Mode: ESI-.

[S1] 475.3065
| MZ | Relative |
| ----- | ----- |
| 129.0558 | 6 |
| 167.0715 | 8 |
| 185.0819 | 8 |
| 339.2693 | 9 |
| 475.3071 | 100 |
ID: Composition C28H43O6-; not identified further. (p = 1.00).
Peak assignments: 475.3071 C28H43O6- precursor | 339.2693 C24H35O- | 185.0819 C9H13O4- | 167.0715 C9H11O3- | 129.0558 C6H9O3-

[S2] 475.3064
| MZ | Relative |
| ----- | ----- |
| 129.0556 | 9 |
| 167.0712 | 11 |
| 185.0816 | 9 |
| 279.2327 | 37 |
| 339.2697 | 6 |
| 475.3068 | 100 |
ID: Composition C28H43O6-; not identified further. (p = 0.98).
Peak assignments: 475.3068 C28H43O6- precursor | 339.2697 C24H35O- | 279.2327 C18H31O2- | 185.0816 C9H13O4- | 167.0712 C9H11O3- | 129.0556 C6H9O3-

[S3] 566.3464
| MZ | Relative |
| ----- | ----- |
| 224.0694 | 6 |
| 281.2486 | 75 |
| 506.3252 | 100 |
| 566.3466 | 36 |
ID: lysophosphatidylcholine; LPC 18:1; C26H52NO7P; [M+HCOO]-.
Peak assignments: 566.3466 C27H53NO9P- precursor | 506.3252 C25H49NO7P- (loss of C2H4O2) | 281.2486 C18H33O2- | 224.0694 C7H15NO5P-

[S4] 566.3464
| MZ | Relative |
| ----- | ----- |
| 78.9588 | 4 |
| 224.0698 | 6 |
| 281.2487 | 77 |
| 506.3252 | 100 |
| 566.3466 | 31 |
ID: Fragments are those of a lysophosphatidylcholine. Mass fits LPC 18:1, C26H52NO7P, as [M+HCOO]-.
Peak assignments: 566.3466 C27H53NO9P- precursor | 506.3252 C25H49NO7P- (loss of C2H4O2) | 281.2487 C18H33O2- | 224.0698 C7H15NO5P- | 78.9588 O3P-

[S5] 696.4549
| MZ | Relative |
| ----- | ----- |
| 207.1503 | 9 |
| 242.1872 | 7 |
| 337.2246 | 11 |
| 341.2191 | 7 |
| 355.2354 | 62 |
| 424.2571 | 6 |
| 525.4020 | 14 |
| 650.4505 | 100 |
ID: Composition C35H62N5O9-; not identified further. (p = 0.99).
Peak assignments: 650.4505 C34H60N5O7- (loss of CH2O2) | 424.2571 C20H34N5O5- | 355.2354 C17H31N4O4- | 337.2246 C17H29N4O3- | 242.1872 C12H24N3O2- | 207.1503 C12H19N2O-

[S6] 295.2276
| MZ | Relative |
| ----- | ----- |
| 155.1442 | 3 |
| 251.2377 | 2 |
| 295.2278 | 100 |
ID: Ion C18H31O3-, likely [M-H]- of C18H32O3; structure open. (p = 0.95).
Peak assignments: 295.2278 C18H31O3- precursor | 251.2377 C17H31O- (loss of CO2) | 155.1442 C10H19O-

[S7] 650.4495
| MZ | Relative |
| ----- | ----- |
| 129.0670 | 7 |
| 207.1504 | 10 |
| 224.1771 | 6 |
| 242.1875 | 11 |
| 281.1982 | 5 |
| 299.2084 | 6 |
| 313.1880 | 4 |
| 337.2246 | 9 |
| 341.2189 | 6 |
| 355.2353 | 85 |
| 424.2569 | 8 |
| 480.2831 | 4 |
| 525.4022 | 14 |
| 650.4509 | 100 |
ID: Ion C34H60N5O7-, likely [M-H]- of C34H61N5O7; structure open. Another ion of the same compound would help confirm this. (p = 0.90).
Peak assignments: 650.4509 C34H60N5O7- precursor | 525.4022 C28H53N4O5- | 480.2831 C23H38N5O6- | 424.2569 C20H34N5O5- | 355.2353 C17H31N4O4- | 341.2189 C16H29N4O4- | 337.2246 C17H29N4O3- | 313.1880 C14H25N4O4- | 299.2084 C14H27N4O3- | 281.1982 C14H25N4O2- | 242.1875 C12H24N3O2- | 224.1771 C12H22N3O- | 207.1504 C12H19N2O- | 129.0670 C5H9N2O2-

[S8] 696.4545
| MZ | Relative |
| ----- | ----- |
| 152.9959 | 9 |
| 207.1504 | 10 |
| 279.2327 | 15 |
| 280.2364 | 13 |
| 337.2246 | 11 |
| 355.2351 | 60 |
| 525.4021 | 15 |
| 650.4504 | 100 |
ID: Composition C35H62N5O9-; not identified further. (p = 0.99).
Peak assignments: 650.4504 C34H60N5O7- (loss of CH2O2) | 355.2351 C17H31N4O4- | 337.2246 C17H29N4O3- | 280.2364 C11H30N5O3- | 279.2327 C18H31O2- | 207.1504 C12H19N2O-

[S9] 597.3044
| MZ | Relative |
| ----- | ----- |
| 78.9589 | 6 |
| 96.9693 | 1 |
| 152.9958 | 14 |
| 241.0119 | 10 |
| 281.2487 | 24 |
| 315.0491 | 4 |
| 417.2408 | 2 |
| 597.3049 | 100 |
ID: lysophosphatidylinositol; LPI 18:1; C27H51O12P; [M-H]-.
Peak assignments: 597.3049 C27H50O12P- precursor | 417.2408 C21H38O6P- | 315.0491 C9H16O10P- | 281.2487 C18H33O2- | 241.0119 C6H10O8P- | 152.9958 C3H6O5P- | 96.9693 H2O4P- | 78.9589 O3P-

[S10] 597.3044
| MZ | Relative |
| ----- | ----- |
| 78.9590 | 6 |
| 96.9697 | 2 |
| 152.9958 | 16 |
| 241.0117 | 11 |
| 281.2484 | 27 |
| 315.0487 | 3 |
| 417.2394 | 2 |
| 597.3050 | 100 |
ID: [M-H]- of LPI 18:1, C27H51O12P (rule-based lipid annotation). Double-bond position and branching are not determined.
Peak assignments: 597.3050 C27H50O12P- precursor | 315.0487 C9H16O10P- | 281.2484 C18H33O2- | 241.0117 C6H10O8P- | 152.9958 C3H6O5P- | 96.9697 H2O4P- | 78.9590 O3P-

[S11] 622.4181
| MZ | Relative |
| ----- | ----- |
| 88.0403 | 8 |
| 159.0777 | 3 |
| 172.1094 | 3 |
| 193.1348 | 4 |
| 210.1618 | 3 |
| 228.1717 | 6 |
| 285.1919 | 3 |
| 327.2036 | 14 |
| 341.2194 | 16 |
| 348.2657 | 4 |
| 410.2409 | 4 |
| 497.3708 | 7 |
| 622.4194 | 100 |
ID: Ion C32H56N5O7-, likely [M-H]- of C32H57N5O7; structure open. (p = 0.97).
Peak assignments: 622.4194 C32H56N5O7- precursor | 497.3708 C26H49N4O5- | 410.2409 C19H32N5O5- | 348.2657 C20H34N3O2- | 341.2194 C16H29N4O4- | 327.2036 C15H27N4O4- | 228.1717 C11H22N3O2- | 210.1618 C11H20N3O- | 193.1348 C11H17N2O- | 172.1094 C7H14N3O2- | 159.0777 C6H11N2O3- | 88.0403 C3H6NO2-

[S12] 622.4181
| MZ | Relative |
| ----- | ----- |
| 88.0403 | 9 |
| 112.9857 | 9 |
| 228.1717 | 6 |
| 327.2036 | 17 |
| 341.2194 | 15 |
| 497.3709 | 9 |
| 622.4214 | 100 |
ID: Ion C32H56N5O7-, likely [M-H]- of C32H57N5O7; structure open. (p = 0.98).
Peak assignments: 622.4214 C32H56N5O7- precursor | 497.3709 C26H49N4O5- | 341.2194 C16H29N4O4- | 327.2036 C15H27N4O4- | 228.1717 C11H22N3O2- | 88.0403 C3H6NO2-

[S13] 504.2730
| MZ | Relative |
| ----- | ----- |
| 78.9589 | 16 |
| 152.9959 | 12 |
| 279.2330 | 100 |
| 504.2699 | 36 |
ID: Ion C24H43NO8P-, likely [M-H]- of C24H44NO8P; structure open. Class: Glycerophospholipids. (p = 0.99).
Chance of each structure for C24H44NO8P [M-H]-: CCCCCC=CCC=CCCCCCCCC(=O)OCC(O)COP(=O)(O)OCCNC=O (in silico), p=18% | CCCCC=CCC=CCCCCCCCC(=O)NCCOP(=O)(O)OCC(O)COC(C)=O, p=6% | none of these, p=76%
Peak assignments: 504.2699 C24H43NO8P- precursor | 279.2330 C18H31O2- | 152.9959 C3H6O5P- | 78.9589 O3P-

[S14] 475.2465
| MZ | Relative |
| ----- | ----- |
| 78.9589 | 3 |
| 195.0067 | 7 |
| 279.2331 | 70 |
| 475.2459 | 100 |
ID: [M-H]- of PA 20:2, C23H41O8P. (p = 0.93).
Peak assignments: 475.2459 C23H40O8P- precursor | 279.2331 C18H31O2- | 195.0067 C5H8O6P- | 78.9589 O3P-

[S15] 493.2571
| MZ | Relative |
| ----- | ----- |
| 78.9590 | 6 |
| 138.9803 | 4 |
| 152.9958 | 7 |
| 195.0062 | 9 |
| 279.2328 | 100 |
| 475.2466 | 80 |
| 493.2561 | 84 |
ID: Ion C23H42O9P-, likely [M-H]- of C23H43O9P; structure open. (p = 0.89).
Chance of each structure for C23H43O9P [M-H]-: CCCCCC=CCC=CCCCCCCCC(=O)OCC(O)COP(=O)(O)OCC(O)O (in silico), p=14% | CCCCCC=CCC=CCCCCCCCC(=O)OC(C(O)CO)C(O)COP(=O)(O)O (in silico), p=4% | none of these, p=82%
Peak assignments: 493.2561 C23H42O9P- precursor | 475.2466 C23H40O8P- (loss of H2O) | 279.2328 C18H31O2- | 195.0062 C5H8O6P- | 152.9958 C3H6O5P- | 138.9803 C2H4O5P- | 78.9590 O3P-

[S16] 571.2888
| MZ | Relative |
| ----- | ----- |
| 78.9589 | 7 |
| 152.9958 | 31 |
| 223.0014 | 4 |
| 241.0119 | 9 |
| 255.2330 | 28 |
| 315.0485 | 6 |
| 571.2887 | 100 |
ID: Level 3: LPI 16:0 | C25H49O12P | [M-H]-. Branching and the place of the chain on the backbone are not determined.
Peak assignments: 571.2887 C25H48O12P- precursor | 315.0485 C9H16O10P- | 255.2330 C16H31O2- | 241.0119 C6H10O8P- | 223.0014 C6H8O7P- | 152.9958 C3H6O5P- | 78.9589 O3P-

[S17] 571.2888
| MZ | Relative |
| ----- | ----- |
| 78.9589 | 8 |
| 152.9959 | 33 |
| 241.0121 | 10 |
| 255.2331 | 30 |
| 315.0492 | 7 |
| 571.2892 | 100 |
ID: [M-H]- of LPI 16:0, C25H49O12P (rule-based lipid annotation).
Peak assignments: 571.2892 C25H48O12P- precursor | 315.0492 C9H16O10P- | 255.2331 C16H31O2- | 241.0121 C6H10O8P- | 152.9959 C3H6O5P- | 78.9589 O3P-

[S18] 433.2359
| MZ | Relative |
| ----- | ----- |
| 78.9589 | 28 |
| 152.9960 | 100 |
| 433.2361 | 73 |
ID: Ion C21H38O7P-, likely [M-H]- of C21H39O7P; structure open. (p = 1.00).
Peak assignments: 433.2361 C21H38O7P- precursor | 152.9960 C3H6O5P- | 78.9589 O3P-

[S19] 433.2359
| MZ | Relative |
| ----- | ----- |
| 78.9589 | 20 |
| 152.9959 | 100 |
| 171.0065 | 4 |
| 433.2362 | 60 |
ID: Ion C21H38O7P-, likely [M-H]- of C21H39O7P; structure open. (p = 1.00).
Peak assignments: 433.2362 C21H38O7P- precursor | 171.0065 C3H8O6P- | 152.9959 C3H6O5P- | 78.9589 O3P-

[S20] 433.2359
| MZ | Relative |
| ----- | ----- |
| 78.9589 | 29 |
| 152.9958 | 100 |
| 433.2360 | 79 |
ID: Ion C21H38O7P-, likely [M-H]- of C21H39O7P; structure open. Class: Glycerophospholipids. (p = 1.00).
Peak assignments: 433.2360 C21H38O7P- precursor | 152.9958 C3H6O5P- | 78.9589 O3P-

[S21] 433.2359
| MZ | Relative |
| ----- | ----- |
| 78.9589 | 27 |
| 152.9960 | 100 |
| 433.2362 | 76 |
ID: Ion C21H38O7P-, likely [M-H]- of C21H39O7P; structure open. (p = 1.00).
Peak assignments: 433.2362 C21H38O7P- precursor | 152.9960 C3H6O5P- | 78.9589 O3P-

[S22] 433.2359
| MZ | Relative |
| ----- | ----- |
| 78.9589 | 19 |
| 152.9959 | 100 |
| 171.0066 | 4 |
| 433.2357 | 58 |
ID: Ion C21H38O7P-, likely [M-H]- of C21H39O7P; structure open. (p = 1.00).
Peak assignments: 433.2357 C21H38O7P- precursor | 171.0066 C3H8O6P- | 152.9959 C3H6O5P- | 78.9589 O3P-

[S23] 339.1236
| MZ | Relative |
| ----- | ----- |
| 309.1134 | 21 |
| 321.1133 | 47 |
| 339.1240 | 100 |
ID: Composition C20H19O5-; not identified further. (p = 1.00).
Peak assignments: 339.1240 C20H19O5- precursor | 321.1133 C20H17O4- (loss of H2O) | 309.1134 C19H17O4- (loss of CH2O)

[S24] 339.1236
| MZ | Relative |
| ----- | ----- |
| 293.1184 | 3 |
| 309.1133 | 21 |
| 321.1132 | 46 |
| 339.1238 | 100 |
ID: Composition C20H19O5-; not identified further. (p = 1.00).
Peak assignments: 339.1238 C20H19O5- precursor | 321.1132 C20H17O4- (loss of H2O) | 309.1133 C19H17O4- (loss of CH2O) | 293.1184 C19H17O3- (loss of CH2O2)

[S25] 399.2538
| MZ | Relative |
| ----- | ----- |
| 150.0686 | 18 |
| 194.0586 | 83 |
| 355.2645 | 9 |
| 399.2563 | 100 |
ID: Ion C25H35O4-, likely [M-H]- of C25H36O4; structure open. (p = 0.99).
Chance of each structure for C25H36O4 [M-H]-: CC(C)=CCCC(C)=CCCC(C)=CCC1(C)C(=O)C(C)=C(O)C(C(=O)O)=C1C, p=10% | COc1cc(CCC(=O)O)ccc1OCC=C(C)CCC=C(C)CCC=C(C)C, p=5% | none of these, p=85%
Peak assignments: 399.2563 C25H35O4- precursor | 355.2645 C24H35O2- (loss of CO2) | 194.0586 C10H10O4-• | 150.0686 C9H10O2-•

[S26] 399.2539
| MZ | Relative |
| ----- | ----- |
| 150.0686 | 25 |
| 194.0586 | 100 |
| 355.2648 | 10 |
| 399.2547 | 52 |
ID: Ion C25H35O4-, likely [M-H]- of C25H36O4; structure open. (p = 0.99).
Chance of each structure for C25H36O4 [M-H]-: CC(C)=CCCC(C)=CCCC(C)=CCC1(C)C(=O)C(C)=C(O)C(C(=O)O)=C1C, p=10% | COc1cc(CCC(=O)O)ccc1OCC=C(C)CCC=C(C)CCC=C(C)C, p=5% | none of these, p=85%
Peak assignments: 399.2547 C25H35O4- precursor | 355.2648 C24H35O2- (loss of CO2) | 194.0586 C10H10O4-• | 150.0686 C9H10O2-•

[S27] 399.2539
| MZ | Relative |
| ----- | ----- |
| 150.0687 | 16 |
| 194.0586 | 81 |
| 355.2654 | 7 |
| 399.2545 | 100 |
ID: Ion C25H35O4-, likely [M-H]- of C25H36O4; structure open. (p = 0.99).
Chance of each structure for C25H36O4 [M-H]-: CC(C)=CCCC(C)=CCCC(C)=CCC1(C)C(=O)C(C)=C(O)C(C(=O)O)=C1C, p=10% | COc1cc(CCC(=O)O)ccc1OCC=C(C)CCC=C(C)CCC=C(C)C, p=5% | none of these, p=85%
Peak assignments: 399.2545 C25H35O4- precursor | 355.2654 C24H35O2- (loss of CO2) | 194.0586 C10H10O4-• | 150.0687 C9H10O2-•

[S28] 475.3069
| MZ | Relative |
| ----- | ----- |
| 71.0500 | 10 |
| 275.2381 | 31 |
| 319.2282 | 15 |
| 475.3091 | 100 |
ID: Composition C28H43O6-; not identified further. (p = 0.95).
Peak assignments: 475.3091 C28H43O6- precursor | 319.2282 C20H31O3- | 275.2381 C19H31O- | 71.0500 C4H7O-

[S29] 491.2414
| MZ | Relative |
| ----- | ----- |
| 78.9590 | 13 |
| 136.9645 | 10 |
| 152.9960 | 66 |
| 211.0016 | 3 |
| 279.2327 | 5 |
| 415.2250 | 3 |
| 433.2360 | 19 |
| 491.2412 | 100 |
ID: Ion C23H40O9P-, likely [M-H]- of C23H41O9P; structure open. Class: Glycerophospholipids. (p = 0.99).
Chance of each structure for C23H41O9P [M-H]-: CCCCCC=CCC=CCCCCCCCC(=O)OCC(O)COP(=O)(O)OCC(=O)O (in silico), p=10% | none of these, p=90%
Peak assignments: 491.2412 C23H40O9P- precursor | 433.2360 C21H38O7P- (loss of C2H2O2) | 415.2250 C21H36O6P- (loss of C2H4O3) | 279.2327 C18H31O2- | 211.0016 C5H8O7P- | 152.9960 C3H6O5P- | 136.9645 C2H2O5P- | 78.9590 O3P-
